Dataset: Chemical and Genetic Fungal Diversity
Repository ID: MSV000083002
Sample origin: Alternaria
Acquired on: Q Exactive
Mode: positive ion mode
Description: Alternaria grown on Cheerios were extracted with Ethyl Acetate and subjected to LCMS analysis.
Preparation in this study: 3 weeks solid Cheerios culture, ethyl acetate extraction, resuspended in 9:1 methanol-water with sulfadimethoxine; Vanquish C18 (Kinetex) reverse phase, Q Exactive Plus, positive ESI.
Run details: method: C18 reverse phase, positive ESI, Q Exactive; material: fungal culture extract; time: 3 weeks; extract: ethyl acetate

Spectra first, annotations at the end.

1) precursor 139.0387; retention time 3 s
strong (>30%): 83.0489 [C5H7O+ (C2O2 lost)] 111.0438 [C6H7O2+ (CO lost)] 139.0386 [C7H7O3+ (precursor)]
medium (5-30%): 55.0544 [C4H7+ (C3O3 lost)] 67.0542 [C5H7+ (C2O3 lost)] 93.0333 [C6H5O+ (CH2O2 lost)] 93.0697 97.0646 121.0281 [C7H5O2+ (H2O lost)]
weak (<5%): 65.0386 79.0540 95.0489 [C6H7O+ (CO2 lost)] 95.0853 121.1009
2) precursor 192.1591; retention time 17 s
strong (>30%): 174.1484 [C9H20NO2+ (H2O lost)] 192.1590 [C9H22NO3+ (precursor)]
medium (5-30%): 98.0962 [C6H12N+ (C3H10O3 lost)] 116.1067 [C6H14NO+ (C3H8O2 lost)] 156.1379 [C9H18NO+ (2 H2O lost)]
weak (<5%): 59.0493 [C3H7O+] 81.0698 [C6H9+] 114.0910 [C6H12NO+ (C3H10O2 lost)] 138.1275 [C9H16N+ (3 H2O lost)] 175.1519
3) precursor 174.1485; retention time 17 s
strong (>30%): 174.1484 [C9H20NO2+ (precursor)]
medium (5-30%): 60.0557 70.0650 [C4H8N+] 98.0962 [C6H12N+ (C3H8O2 lost)] 116.0703 [C5H10NO2+ (C4H10 lost)] 116.1067 [C6H14NO+ (C3H6O lost)] 130.0972 156.1379 [C9H18NO+ (H2O lost)] 158.0920
weak (<5%): 59.0492 [C3H7O+] 72.0806 [C4H10N+] 112.0867 114.0911 [C6H12NO+ (C3H8O lost)] 151.9372
4) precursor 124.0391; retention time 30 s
strong (>30%): 124.0390 [C6H6NO2+ (precursor)]
medium (5-30%): 80.0493 [C5H6N+ (CO2 lost)]
weak (<5%): 67.0542 79.0541 81.0697 83.0488 95.0489 96.0441 [C5H6NO+ (CO lost)] 97.0283 [C5H5O2+ (HCN lost)] 97.0648 97.0757
5) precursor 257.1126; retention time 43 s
strong (>30%): 100.0755 [C5H10NO+]
medium (5-30%): 70.0286 [C3H4NO+] 112.0390 [C5H6NO2+] 179.0816 [C9H11N2O2+ (C2H6O3 lost)] 180.0652 [C9H10NO3+ (C2H7NO2 lost)] 197.0930 211.1073 [C10H15N2O3+ (CH2O2 lost)] 239.1023 [C11H15N2O4+ (H2O lost)]
weak (<5%): 101.0788 136.0754 152.0702 156.0110 221.0923 257.1122 [C11H17N2O5+ (precursor)]
6) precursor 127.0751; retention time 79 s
strong (>30%): 81.0697 [C6H9+ (CH2O2 lost)] 85.0646 [C5H9O+ (C2H2O lost)]
medium (5-30%): 67.0542 [C5H7+ (C2H4O2 lost)] 69.0334 [C4H5O+ (C3H6O lost)] 79.0541 [C6H7+ (CH4O2 lost)] 81.0334 [C5H5O+ (C2H6O lost)] 83.0489 [C5H7O+ (C2H4O lost)] 109.0282 109.0646 [C7H9O+ (H2O lost)] 127.0727
weak (<5%): 53.0388 57.0700 82.0730 85.0282
7) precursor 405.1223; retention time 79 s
strong (>30%): 130.0649 [C9H8N+] 249.1060 284.1024 [C15H14N3O3+] 289.0640 [C14H13N2O3S+] 343.1459
medium (5-30%): 158.0596 [C10H8NO+] 161.0544 [C5H9N2O4+] 173.0545 [C6H9N2O4+] 205.0804 [C7H13N2O5+] 211.0491 241.0278 242.0915 [C13H12N3O2+] 258.0536 375.1707
8) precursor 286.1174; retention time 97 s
strong (>30%): 113.0595 [C6H9O2+] 118.0648 [C8H8N+] 125.0343 [C5H5N2O2+] 130.0648 [C9H8N+] 242.0918 [C13H12N3O2+ (C2H4O lost)] 245.0238 286.1177 [C15H16N3O3+ (precursor)]
medium (5-30%): 157.0756 [C10H9N2+] 158.0595 [C10H8NO+] 177.1017 [C10H13N2O+] 191.0367 212.0809 [C12H10N3O+ (C3H6O2 lost)] 227.0132 269.0239
9) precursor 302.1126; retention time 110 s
strong (>30%): 130.0649 [C9H8N+] 139.0499 [C6H7N2O2+]
medium (5-30%): 102.0911 118.0648 [C8H8N+] 123.1166 131.0681 146.0597 [C9H8NO+] 156.1015 157.0605 [C6H9N2O3+] 157.0757 [C10H9N2+] 185.0705 [C11H9N2O+] 260.0248 261.0745 284.1028 [C15H14N3O3+ (H2O lost)]
10) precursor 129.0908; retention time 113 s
strong (>30%): 55.0544 [C4H7+ (C3H6O2 lost)] 69.0698 [C5H9+ (C2H4O2 lost)] 83.0853 [C6H11+ (CH2O2 lost)]
medium (5-30%): 83.0489 [C5H7O+ (C2H6O lost)] 84.0442 84.0886 86.0061 97.0074 111.0802 [C7H11O+ (H2O lost)] 129.0907 [C7H13O2+ (precursor)]
weak (<5%): 55.0180 [C3H3O+ (C4H10O lost)] 56.0578 87.0802 111.0438
11) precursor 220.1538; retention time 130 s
strong (>30%): 86.0599 [C4H8NO+]
medium (5-30%): 58.0653 [C3H8N+] 59.0493 [C3H7O+] 69.0334 [C4H5O+] 76.0756 [C3H10NO+] 90.9764 104.0704 [C4H10NO2+] 111.0438 [C6H7O2+] 175.0749
weak (<5%): 102.0912 120.0807 [C8H10N+] 150.0909 [C9H12NO+ (CH10O3 lost)] 179.0698 192.1595
12) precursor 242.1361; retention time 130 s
strong (>30%): 242.1357 [C10H21NNaO4+ (precursor)]
medium (5-30%): 111.0438 [C6H7O2+] 151.0724 [C7H12NaO2+ (C3H9NO2 lost)] 153.0906 [C9H13O2+ (CH8NNaO2 lost)] 163.0736 181.0843
weak (<5%): 81.0697 [C6H9+] 95.0491 [C6H7O+] 102.0911 [C5H12NO+] 107.0853 [C8H11+] 125.0344 135.0804 [C9H11O+] 154.0943 177.9795

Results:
1 (139.0387): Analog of 4-Methylcatechol (Cc1ccc(O)c(O)c1); mass difference +13.9793, +O -H2. Formula C7H6O3, [M+H]+. The scaffold is a hypothesis.
2 (192.1591): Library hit: Triisopropanolamine; C9H21NO3; [M+H]+; CC(O)CN(CC(C)O)CC(C)O.
3 (174.1485): Ion formula C9H20NO2+; adduct and structure open. Confidence 1.00.
4 (124.0391): Likely formula C6H5NO2 ([M+H]+, ion C6H6NO2+). Confidence 0.94.
Ranked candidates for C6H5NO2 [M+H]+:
nicotinic acid, O=C(O)c1cccnc1: 0.35
Isonicotinic acid, O=C(O)c1ccncc1: 0.07
none of these: 0.58
5 (257.1126): Likely formula C11H16N2O5 ([M+H]+, ion C11H17N2O5+). Confidence 0.75.
Ranked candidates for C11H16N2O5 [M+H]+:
CC(=O)NC(CC(=O)O)C(=O)N1CCCC1C=O (in silico): 0.10
none of these: 0.90
6 (127.0751): Ion formula C7H11O2+; adduct and structure open.
7 (405.1223): Likely formula C18H20N4O5S ([M+H]+, ion C18H21N4O5S+).
8 (286.1174): Best ion formula, uncertain: C15H16N3O3+. Confidence 0.78.
9 (302.1126): Likely formula C15H15N3O4 ([M+H]+, ion C15H16N3O4+).
10 (129.0908): Likely formula C7H12O2 ([M+H]+, ion C7H13O2+). Confidence 0.92.
Ranked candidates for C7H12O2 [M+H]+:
CCC1CCCC(=O)O1: 0.04
4-butan-2-yloxetan-2-one, CCC(C)C1CC(=O)O1: 0.04
CC1CCC(=O)OC1C: 0.04
none of these: 0.88
11 (220.1538): Ion formula C10H22NO4+; adduct and structure open. Confidence 1.00.
12 (242.1361): Ion formula C10H21NNaO4+; adduct and structure open. This ion alone may not settle the call. Confidence 0.95.
